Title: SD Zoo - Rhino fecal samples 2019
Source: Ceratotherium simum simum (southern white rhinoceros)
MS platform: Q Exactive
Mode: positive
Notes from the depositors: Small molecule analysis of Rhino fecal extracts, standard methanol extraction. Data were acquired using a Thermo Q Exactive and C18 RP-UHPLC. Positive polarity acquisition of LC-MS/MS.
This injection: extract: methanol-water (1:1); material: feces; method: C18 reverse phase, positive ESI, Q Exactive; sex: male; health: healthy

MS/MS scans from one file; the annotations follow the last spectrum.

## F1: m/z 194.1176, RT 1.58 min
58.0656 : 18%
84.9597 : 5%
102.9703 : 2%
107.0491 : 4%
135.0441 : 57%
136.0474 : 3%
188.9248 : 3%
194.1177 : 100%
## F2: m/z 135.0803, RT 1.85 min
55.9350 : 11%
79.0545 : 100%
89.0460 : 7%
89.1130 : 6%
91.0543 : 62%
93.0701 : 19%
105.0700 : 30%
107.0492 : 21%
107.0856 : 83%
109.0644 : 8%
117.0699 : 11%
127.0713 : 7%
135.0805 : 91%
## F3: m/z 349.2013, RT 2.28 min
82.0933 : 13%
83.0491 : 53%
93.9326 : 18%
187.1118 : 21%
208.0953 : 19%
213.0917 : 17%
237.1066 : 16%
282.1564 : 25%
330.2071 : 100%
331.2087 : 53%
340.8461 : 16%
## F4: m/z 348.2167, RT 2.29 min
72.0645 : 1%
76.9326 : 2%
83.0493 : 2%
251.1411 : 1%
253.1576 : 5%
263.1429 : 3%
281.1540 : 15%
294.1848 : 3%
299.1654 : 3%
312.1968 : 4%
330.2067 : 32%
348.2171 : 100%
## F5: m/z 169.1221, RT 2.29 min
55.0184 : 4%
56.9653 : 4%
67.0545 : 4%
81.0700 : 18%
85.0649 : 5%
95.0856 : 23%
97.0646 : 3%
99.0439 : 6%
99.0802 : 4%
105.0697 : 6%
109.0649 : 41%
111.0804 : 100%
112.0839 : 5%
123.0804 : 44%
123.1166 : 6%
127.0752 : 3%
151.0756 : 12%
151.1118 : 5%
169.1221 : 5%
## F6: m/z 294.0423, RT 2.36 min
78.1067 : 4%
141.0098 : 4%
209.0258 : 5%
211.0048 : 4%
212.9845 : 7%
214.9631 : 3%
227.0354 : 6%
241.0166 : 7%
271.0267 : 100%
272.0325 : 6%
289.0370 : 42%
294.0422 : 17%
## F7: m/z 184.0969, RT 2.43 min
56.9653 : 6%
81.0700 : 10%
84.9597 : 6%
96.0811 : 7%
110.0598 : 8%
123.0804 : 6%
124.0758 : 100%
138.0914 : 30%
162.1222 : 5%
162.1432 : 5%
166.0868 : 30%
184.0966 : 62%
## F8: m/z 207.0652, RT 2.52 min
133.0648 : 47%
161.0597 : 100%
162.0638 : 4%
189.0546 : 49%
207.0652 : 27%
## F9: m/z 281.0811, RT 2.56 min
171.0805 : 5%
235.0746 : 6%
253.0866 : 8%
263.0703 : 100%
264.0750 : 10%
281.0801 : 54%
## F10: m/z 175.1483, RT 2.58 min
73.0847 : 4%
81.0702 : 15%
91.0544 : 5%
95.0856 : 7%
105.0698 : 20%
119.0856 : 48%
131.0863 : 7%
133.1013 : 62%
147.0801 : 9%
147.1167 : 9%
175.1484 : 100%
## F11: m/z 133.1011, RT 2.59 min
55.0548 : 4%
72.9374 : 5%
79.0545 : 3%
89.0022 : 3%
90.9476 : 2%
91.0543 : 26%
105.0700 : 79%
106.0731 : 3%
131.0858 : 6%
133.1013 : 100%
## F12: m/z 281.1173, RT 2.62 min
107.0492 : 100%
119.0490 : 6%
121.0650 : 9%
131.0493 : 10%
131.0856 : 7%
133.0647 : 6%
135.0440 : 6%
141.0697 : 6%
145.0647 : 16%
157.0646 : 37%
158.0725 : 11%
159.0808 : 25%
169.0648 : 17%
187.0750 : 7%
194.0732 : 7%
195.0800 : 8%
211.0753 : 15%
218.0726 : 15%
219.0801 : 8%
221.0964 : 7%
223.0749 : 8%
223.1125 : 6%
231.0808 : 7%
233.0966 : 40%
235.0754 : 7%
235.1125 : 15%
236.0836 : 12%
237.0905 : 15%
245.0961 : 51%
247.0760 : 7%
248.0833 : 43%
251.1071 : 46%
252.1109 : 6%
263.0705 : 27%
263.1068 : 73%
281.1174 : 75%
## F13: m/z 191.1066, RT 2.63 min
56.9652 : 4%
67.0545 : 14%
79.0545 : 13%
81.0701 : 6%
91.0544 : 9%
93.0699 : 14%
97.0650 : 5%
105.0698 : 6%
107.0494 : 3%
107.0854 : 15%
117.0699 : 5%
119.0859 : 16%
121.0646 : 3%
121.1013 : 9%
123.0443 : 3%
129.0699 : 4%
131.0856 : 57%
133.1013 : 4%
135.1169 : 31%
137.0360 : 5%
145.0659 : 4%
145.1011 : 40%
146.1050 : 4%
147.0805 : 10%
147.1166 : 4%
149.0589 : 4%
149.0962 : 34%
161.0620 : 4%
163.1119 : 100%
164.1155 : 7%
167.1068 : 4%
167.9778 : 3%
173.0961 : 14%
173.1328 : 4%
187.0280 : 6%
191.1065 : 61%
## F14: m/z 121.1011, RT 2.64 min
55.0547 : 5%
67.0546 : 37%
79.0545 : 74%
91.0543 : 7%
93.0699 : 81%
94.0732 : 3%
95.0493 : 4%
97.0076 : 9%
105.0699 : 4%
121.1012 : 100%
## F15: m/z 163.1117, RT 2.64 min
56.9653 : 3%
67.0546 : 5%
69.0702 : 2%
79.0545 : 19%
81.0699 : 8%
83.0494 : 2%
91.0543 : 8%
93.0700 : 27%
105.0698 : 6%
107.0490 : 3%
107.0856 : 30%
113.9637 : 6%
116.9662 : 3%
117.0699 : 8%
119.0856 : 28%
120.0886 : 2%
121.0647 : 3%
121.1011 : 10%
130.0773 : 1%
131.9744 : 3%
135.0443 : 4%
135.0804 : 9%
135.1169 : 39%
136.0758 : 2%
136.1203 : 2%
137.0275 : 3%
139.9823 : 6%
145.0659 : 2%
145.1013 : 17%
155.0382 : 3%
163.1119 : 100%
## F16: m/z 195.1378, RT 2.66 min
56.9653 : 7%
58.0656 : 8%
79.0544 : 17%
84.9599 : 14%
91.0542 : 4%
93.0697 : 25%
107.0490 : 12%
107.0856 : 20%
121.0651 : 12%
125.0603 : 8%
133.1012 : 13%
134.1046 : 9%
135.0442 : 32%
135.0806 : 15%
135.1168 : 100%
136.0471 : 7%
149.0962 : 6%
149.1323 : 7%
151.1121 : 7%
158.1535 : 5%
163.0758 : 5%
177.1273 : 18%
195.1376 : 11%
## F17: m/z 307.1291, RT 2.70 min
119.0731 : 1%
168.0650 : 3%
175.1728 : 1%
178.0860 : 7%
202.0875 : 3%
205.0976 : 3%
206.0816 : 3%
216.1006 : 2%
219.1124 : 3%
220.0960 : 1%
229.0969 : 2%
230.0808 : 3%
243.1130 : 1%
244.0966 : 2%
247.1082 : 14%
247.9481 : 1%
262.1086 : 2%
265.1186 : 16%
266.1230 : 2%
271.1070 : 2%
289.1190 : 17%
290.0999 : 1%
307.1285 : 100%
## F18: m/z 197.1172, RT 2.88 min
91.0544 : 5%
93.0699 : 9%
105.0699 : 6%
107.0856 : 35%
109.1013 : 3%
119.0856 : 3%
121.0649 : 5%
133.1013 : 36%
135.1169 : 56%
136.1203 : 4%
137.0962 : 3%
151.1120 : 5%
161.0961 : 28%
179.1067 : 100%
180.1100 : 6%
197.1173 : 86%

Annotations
F1 (194.1176): Composition C11H16NO2+; not identified further.
Assigned peaks: 194.1177 precursor | 135.0441 C8H7O2+ | 107.0491 C7H7O+ | 58.0656 C3H8N+
Possible structures for C11H16NO2 [M]+ (probability): (4-carboxyphenyl)methyl-trimethylazanium, C[N+](C)(C)Cc1ccc(C(=O)O)cc1 (0.32) | (3-carboxyphenyl)methyl-trimethylazanium, C[N+](C)(C)Cc1cccc(C(=O)O)c1 (0.05) | none of these (0.63)
F2 (135.0803): Composition C9H11O+; not identified further.
Assigned peaks: 135.0805 precursor | 117.0699 C9H9+ | 109.0644 C7H9O+ | 107.0856 C8H11+ | 107.0492 C7H7O+ | 105.0700 C8H9+ | 93.0701 C7H9+ | 91.0543 C7H7+ | 79.0545 C6H7+
F3 (349.2013): Unassigned.
F4 (348.2167): Ion C20H30NO4+, likely [M+H]+ of C20H29NO4; structure open.
Assigned peaks: 348.2171 precursor | 330.2067 C20H28NO3+ | 312.1968 C20H26NO2+ | 294.1848 C20H24NO+ | 281.1540 C19H21O2+ | 263.1429 C19H19O+ | 83.0493 C5H7O+
F5 (169.1221): Composition C10H17O2+; not identified further.
Assigned peaks: 169.1221 precursor | 151.1118 C10H15O+ | 123.1166 C9H15+ | 123.0804 C8H11O+ | 111.0804 C7H11O+ | 109.0649 C7H9O+ | 105.0697 C8H9+ | 99.0802 C6H11O+ | 99.0439 C5H7O2+ | 95.0856 C7H11+ | 85.0649 C5H9O+ | 81.0700 C6H9+
F6 (294.0423): No confident match or formula.
F7 (184.0969): Ion C9H14NO3+, likely [M+H]+ of C9H13NO3; structure open.
Assigned peaks: 184.0966 precursor | 166.0868 C9H12NO2+ | 138.0914 C8H12NO+ | 124.0758 C7H10NO+ | 123.0804 C8H11O+ | 110.0598 C6H8NO+ | 96.0811 C6H10N+ | 81.0700 C6H9+
Possible structures for C9H13NO3 [M+H]+ (probability): CC1(C)OC(=O)C2C(=O)NCCC21 (0.07) | O=C(O)CC12CCCN1C(=O)CC2 (in silico) (0.04) | none of these (0.89)
F8 (207.0652): Ion C11H11O4+, likely [M+H]+ of C11H10O4; structure open.
Assigned peaks: 207.0652 precursor | 189.0546 C11H9O3+ | 161.0597 C10H9O2+ | 133.0648 C9H9O+
F9 (281.0811): Ion C17H13O4+, likely [M+H]+ of C17H12O4; structure open.
Assigned peaks: 281.0801 precursor | 263.0703 C17H11O3+ | 253.0866 C16H13O3+ | 235.0746 C16H11O2+
F10 (175.1483): Composition C13H19+; not identified further.
Assigned peaks: 175.1484 precursor | 147.1167 C11H15+ | 133.1013 C10H13+ | 131.0863 C10H11+ | 119.0856 C9H11+ | 105.0698 C8H9+ | 95.0856 C7H11+ | 91.0544 C7H7+ | 81.0702 C6H9+
Possible structures for C13H20O [M+H-H2O]+ (probability): 2,5,5-trimethyl-1,3,6,7-tetrahydronaphthalen-2-ol, CC1(O)CC=C2C(=CCCC2(C)C)C1 (0.12) | CC1=CC2=CC(O)CC(C)(C)C2CC1 (in silico) (0.03) | none of these (0.85)
F11 (133.1011): Composition C10H13+; not identified further.
Assigned peaks: 133.1013 precursor | 105.0700 C8H9+ | 91.0543 C7H7+ | 79.0545 C6H7+ | 55.0548 C4H7+
F12 (281.1173): Composition C18H17O3+; not identified further.
Assigned peaks: 281.1174 precursor | 263.1068 C18H15O2+ | 251.1071 C17H15O2+ | 248.0833 C17H12O2+• | 247.0760 C17H11O2+ | 245.0961 C18H13O+ | 237.0905 C16H13O2+ | 236.0836 C16H12O2+• | 235.1125 C17H15O+ | 235.0754 C16H11O2+ | 233.0966 C17H13O+ | 231.0808 C17H11O+ | 223.1125 C16H15O+ | 223.0749 C15H11O2+ | 221.0964 C16H13O+ | 219.0801 C16H11O+ | 218.0726 C16H10O+• | 211.0753 C14H11O2+ | 195.0800 C14H11O+ | 187.0750 C12H11O2+ | 169.0648 C12H9O+ | 159.0808 C11H11O+ | 158.0725 C11H10O+• | 157.0646 C11H9O+ | 145.0647 C10H9O+ | 141.0697 C11H9+ | 135.0440 C8H7O2+ | 133.0647 C9H9O+ | 131.0856 C10H11+ | 131.0493 C9H7O+ | 121.0650 C8H9O+ | 119.0490 C8H7O+ | 107.0492 C7H7O+
F13 (191.1066): Composition C12H15O2+; not identified further.
Assigned peaks: 191.1065 precursor | 173.0961 C12H13O+ | 163.1119 C11H15O+ | 149.0962 C10H13O+ | 149.0589 C9H9O2+ | 147.0805 C10H11O+ | 145.1011 C11H13+ | 135.1169 C10H15+ | 131.0856 C10H11+ | 129.0699 C10H9+ | 121.1013 C9H13+ | 119.0859 C9H11+ | 117.0699 C9H9+ | 107.0854 C8H11+ | 105.0698 C8H9+ | 97.0650 C6H9O+ | 93.0699 C7H9+ | 91.0544 C7H7+ | 81.0701 C6H9+ | 79.0545 C6H7+ | 67.0545 C5H7+
F14 (121.1011): Composition C9H13+; not identified further.
Assigned peaks: 121.1012 precursor | 105.0699 C8H9+ | 93.0699 C7H9+ | 91.0543 C7H7+ | 79.0545 C6H7+ | 67.0546 C5H7+ | 55.0547 C4H7+
F15 (163.1117): Composition C11H15O+; not identified further.
Assigned peaks: 163.1119 precursor | 145.1013 C11H13+ | 135.1169 C10H15+ | 135.0804 C9H11O+ | 121.1011 C9H13+ | 121.0647 C8H9O+ | 119.0856 C9H11+ | 117.0699 C9H9+ | 107.0856 C8H11+ | 107.0490 C7H7O+ | 105.0698 C8H9+ | 93.0700 C7H9+ | 91.0543 C7H7+ | 83.0494 C5H7O+ | 81.0699 C6H9+ | 79.0545 C6H7+ | 69.0702 C5H9+ | 67.0546 C5H7+
F16 (195.1378): Composition C12H19O2+; not identified further.
Assigned peaks: 195.1376 precursor | 177.1273 C12H17O+ | 151.1121 C10H15O+ | 149.1323 C11H17+ | 149.0962 C10H13O+ | 135.1168 C10H15+ | 135.0806 C9H11O+ | 133.1012 C10H13+ | 125.0603 C7H9O2+ | 121.0651 C8H9O+ | 107.0856 C8H11+ | 107.0490 C7H7O+ | 93.0697 C7H9+ | 91.0542 C7H7+ | 79.0544 C6H7+
F17 (307.1291): Ion C15H19N2O5+, likely [M+H]+ of C15H18N2O5; structure open.
Assigned peaks: 307.1285 precursor | 289.1190 C15H17N2O4+ | 271.1070 C15H15N2O3+ | 265.1186 C13H17N2O4+ | 247.1082 C13H15N2O3+ | 244.0966 C14H14NO3+ | 243.1130 C14H15N2O2+ | 230.0808 C13H12NO3+ | 229.0969 C13H13N2O2+ | 220.0960 C12H14NO3+ | 219.1124 C12H15N2O2+ | 206.0816 C11H12NO3+ | 205.0976 C11H13N2O2+ | 178.0860 C10H12NO2+ | 168.0650 C8H10NO3+
F18 (197.1172): [M+H]+ of Loliolide (C11H16O3); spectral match. CC1(C)CC(O)CC2(C)OC(=O)C=C12.
Assigned peaks: 197.1173 precursor | 179.1067 C11H15O2+ | 161.0961 C11H13O+ | 151.1120 C10H15O+ | 137.0962 C9H13O+ | 135.1169 C10H15+ | 133.1013 C10H13+ | 121.0649 C8H9O+ | 119.0856 C9H11+ | 109.1013 C8H13+ | 107.0856 C8H11+ | 105.0699 C8H9+ | 93.0699 C7H9+ | 91.0544 C7H7+
